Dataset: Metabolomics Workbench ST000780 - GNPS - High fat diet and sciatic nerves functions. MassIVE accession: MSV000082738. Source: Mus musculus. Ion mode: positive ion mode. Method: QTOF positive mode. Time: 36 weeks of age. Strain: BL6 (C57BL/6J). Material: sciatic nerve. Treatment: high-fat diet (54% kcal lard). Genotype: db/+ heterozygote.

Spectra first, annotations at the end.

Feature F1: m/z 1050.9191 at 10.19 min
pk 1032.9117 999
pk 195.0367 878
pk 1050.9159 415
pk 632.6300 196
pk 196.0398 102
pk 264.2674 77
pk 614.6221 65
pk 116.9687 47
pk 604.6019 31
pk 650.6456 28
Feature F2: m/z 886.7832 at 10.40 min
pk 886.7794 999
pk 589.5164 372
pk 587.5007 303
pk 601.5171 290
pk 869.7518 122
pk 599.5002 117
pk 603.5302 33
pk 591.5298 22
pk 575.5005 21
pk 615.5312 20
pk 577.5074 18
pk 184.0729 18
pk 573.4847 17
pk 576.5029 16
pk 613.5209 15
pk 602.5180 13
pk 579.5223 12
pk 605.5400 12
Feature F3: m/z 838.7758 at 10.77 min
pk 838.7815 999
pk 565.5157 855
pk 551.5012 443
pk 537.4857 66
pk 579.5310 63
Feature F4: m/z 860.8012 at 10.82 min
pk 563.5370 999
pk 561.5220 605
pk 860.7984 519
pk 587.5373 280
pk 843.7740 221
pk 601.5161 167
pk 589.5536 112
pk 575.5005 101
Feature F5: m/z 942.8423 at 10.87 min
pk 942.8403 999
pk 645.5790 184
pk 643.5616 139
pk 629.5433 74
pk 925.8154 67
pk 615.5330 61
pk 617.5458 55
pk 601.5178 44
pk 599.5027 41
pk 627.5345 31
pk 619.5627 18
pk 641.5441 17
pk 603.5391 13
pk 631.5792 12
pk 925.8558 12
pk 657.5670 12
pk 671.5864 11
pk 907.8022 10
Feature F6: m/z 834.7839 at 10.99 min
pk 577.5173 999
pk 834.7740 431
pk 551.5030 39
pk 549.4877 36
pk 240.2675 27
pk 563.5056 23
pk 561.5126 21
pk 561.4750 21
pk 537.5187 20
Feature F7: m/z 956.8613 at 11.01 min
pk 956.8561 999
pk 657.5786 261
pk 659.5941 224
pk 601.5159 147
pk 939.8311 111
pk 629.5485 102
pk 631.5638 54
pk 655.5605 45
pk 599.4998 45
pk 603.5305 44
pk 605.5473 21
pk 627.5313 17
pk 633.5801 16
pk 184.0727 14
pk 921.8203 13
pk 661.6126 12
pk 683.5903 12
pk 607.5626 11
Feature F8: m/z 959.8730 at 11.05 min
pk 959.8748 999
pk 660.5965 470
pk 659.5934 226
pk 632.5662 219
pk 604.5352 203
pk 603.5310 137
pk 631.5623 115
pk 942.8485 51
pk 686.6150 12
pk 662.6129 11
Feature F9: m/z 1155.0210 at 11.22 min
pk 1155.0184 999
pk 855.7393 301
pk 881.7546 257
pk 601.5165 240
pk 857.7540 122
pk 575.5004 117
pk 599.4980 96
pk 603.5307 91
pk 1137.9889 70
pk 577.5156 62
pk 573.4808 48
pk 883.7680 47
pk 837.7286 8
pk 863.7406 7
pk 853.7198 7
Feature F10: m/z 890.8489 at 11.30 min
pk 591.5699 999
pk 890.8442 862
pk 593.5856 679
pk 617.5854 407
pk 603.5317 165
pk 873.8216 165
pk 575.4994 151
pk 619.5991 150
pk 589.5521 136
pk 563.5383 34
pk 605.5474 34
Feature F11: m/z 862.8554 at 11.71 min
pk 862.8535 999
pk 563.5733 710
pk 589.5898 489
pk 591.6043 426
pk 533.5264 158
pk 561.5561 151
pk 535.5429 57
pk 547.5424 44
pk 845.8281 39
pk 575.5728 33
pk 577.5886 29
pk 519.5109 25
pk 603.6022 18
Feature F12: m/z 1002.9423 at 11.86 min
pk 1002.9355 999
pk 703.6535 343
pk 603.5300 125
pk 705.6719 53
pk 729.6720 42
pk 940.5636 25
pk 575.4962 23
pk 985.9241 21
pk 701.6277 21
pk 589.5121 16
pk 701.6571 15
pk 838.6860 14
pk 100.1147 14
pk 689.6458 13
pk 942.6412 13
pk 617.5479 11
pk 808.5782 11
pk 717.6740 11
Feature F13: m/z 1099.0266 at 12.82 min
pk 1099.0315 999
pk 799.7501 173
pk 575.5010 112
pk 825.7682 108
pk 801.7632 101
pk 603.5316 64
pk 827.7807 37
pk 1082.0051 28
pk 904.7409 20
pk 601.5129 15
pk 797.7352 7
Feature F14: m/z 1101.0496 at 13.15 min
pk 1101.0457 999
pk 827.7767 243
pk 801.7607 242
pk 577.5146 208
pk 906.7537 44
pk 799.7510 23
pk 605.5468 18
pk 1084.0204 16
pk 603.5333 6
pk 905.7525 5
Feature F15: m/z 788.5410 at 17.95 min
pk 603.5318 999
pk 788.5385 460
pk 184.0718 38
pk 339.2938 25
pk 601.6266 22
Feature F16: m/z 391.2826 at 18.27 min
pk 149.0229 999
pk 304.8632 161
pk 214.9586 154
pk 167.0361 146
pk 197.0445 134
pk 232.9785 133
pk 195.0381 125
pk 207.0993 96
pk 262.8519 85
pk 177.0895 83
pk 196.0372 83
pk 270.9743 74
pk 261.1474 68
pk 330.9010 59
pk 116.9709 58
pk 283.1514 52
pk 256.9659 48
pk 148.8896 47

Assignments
F1 (1050.9191): Ion C64H124NO9+, likely [M+H]+ of C64H123NO9; structure open.
Peak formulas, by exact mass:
  264.2674 C18H34N+
  614.6221 C42H80NO+
  1032.9117 C64H122NO8+ (H2O lost)
Ranked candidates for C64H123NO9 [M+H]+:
  CCCCCCCCCCCCCC=CC(O)C(COC1OC(CO)C(O)C(O)C1OC(=O)CCCCCCCCCCCCCCC)NC(=O)CCCCCCCCCCCCCCCCCCCCCCC (in silico): 0.17
  CCCCCCCCCCCCCC=CC(O)C(COC1OC(COC(=O)CCCCCCCCCCCCCCC)C(O)C(O)C1O)NC(=O)CCCCCCCCCCCCCCCCCCCCCCC (in silico): 0.06
  other: 0.77
F2 (886.7832): Formula only (level 4): ion C56H104NO6+; adduct uncertain.
Peak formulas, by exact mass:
  573.4847 C37H65O4+
  575.5005 C37H67O4+
  576.5029 C36H66NO4+
  587.5007 C38H67O4+
  589.5164 C38H69O4+
  599.5002 C39H67O4+
  601.5171 C39H69O4+
  613.5209 C40H69O4+
  615.5312 C40H71O4+
  886.7794 precursor
F3 (838.7758): Ion C52H104NO6+, likely [M+NH4]+ of C52H100O6; structure open. Likely class: Glycerolipids.
Peak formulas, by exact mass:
  537.4857 C34H65O4+
  551.5012 C35H67O4+
  565.5157 C36H69O4+
  838.7815 precursor
F4 (860.8012): The ion is best explained as C55H106NO5+.
Peak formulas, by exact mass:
  561.5220 C37H69O3+
  563.5370 C37H71O3+
  575.5005 C37H67O4+
  587.5373 C39H71O3+
  589.5536 C39H73O3+
  860.7984 precursor
F5 (942.8423): Formula only (level 4): ion C60H112NO6+; adduct uncertain.
Peak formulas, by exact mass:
  599.5027 C39H67O4+
  601.5178 C39H69O4+
  603.5391 C39H71O4+
  615.5330 C40H71O4+
  619.5627 C40H75O4+
  627.5345 C41H71O4+
  629.5433 C40H71NO4+•
  645.5790 C42H77O4+
  942.8403 precursor
F6 (834.7839): Tentative composition C53H104NO5+.
Peak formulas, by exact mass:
  577.5173 C37H69O4+
F7 (956.8613): The ion is best explained as C61H114NO6+.
Peak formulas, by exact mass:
  599.4998 C39H67O4+
  601.5159 C39H69O4+
  605.5473 C39H73O4+
  607.5626 C39H75O4+
  627.5313 C41H71O4+
  629.5485 C41H73O4+
  631.5638 C41H75O4+
  633.5801 C41H77O4+
  657.5786 C43H77O4+
  659.5941 C43H79O4+
  661.6126 C43H81O4+
  956.8561 precursor
F8 (959.8730): The ion is C60H115N2O6+. This ion alone may not settle the call.
Peak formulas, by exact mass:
  604.5352 C38H70NO4+
  632.5662 C40H74NO4+
  660.5965 C42H78NO4+
  942.8485 C60H112NO6+ (NH3 lost)
  959.8748 precursor
F9 (1155.0210): The ion is C73H136NO8+. Likely class: Glycerolipids. Estimated probability 0.99.
Peak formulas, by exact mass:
  855.7393 C55H99O6+
  857.7540 C54H99NO6+•
  881.7546 C57H101O6+
  883.7680 C56H101NO6+•
  1155.0184 precursor
F10 (890.8489): Level 3: C57H108O5 | [M+NH4]+ | TG O-54:2 or isomer.
Peak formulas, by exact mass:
  591.5699 C39H75O3+
  593.5856 C39H77O3+
  617.5854 C41H77O3+
  890.8442 precursor
F11 (862.8554): Level 4: C56H108O4 | [M+NH4]+.
Peak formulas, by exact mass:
  533.5264 C36H69O2+
  535.5429 C36H71O2+
  547.5424 C37H71O2+
  563.5733 C38H75O2+
  575.5728 C39H75O2+
  577.5886 C39H77O2+
  589.5898 C40H77O2+
  591.6043 C40H79O2+
  845.8281 C56H109O4+ (NH3 lost)
  862.8535 precursor
F12 (1002.9423): The ion is C64H124NO6+. Likely class: Glycerolipids. Estimated probability 0.99.
Peak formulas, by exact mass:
  703.6535 C45H85NO4+•
  705.6719 C46H89O4+
  729.6720 C48H89O4+
  985.9241 C64H121O6+ (NH3 lost)
  1002.9355 precursor
F13 (1099.0266): The ion is C71H136NO6+. Likely class: Glycerolipids. Estimated probability 0.92.
Peak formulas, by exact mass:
  797.7352 C53H97O4+
  799.7501 C53H99O4+
  801.7632 C52H99NO4+•
  825.7682 C55H101O4+
  827.7807 C55H103O4+
  1082.0051 C71H133O6+ (NH3 lost)
  1099.0315 precursor
F14 (1101.0496): The ion is C71H138NO6+. Likely class: Glycerolipids. Estimated probability 0.92.
Peak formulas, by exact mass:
  799.7510 C53H99O4+
  801.7607 C52H99NO4+•
  827.7767 C54H101NO4+•
  1084.0204 C71H135O6+ (NH3 lost)
  1101.0457 precursor
F15 (788.5410): [M+H]+ of PS 36:2, C42H78NO10P (rule-based lipid annotation).
F16 (391.2826): Ion C24H39O4+, likely [M+H]+ of C24H38O4; structure open.
Peak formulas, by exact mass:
  149.0229 C8H5O3+
  261.1474 C16H21O3+
Ranked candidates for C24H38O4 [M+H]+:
  Dioctyl Phthalate, CCCCCCCCOC(=O)c1ccccc1C(=O)OCCCCCCCC: 0.06
  2-hexadecoxycarbonylbenzoic acid, CCCCCCCCCCCCCCCCOC(=O)c1ccccc1C(=O)O: 0.05
  1-O-heptyl 2-O-nonyl benzene-1,2-dicarboxylate, CCCCCCCCCOC(=O)c1ccccc1C(=O)OCCCCCCC: 0.04
  other: 0.85
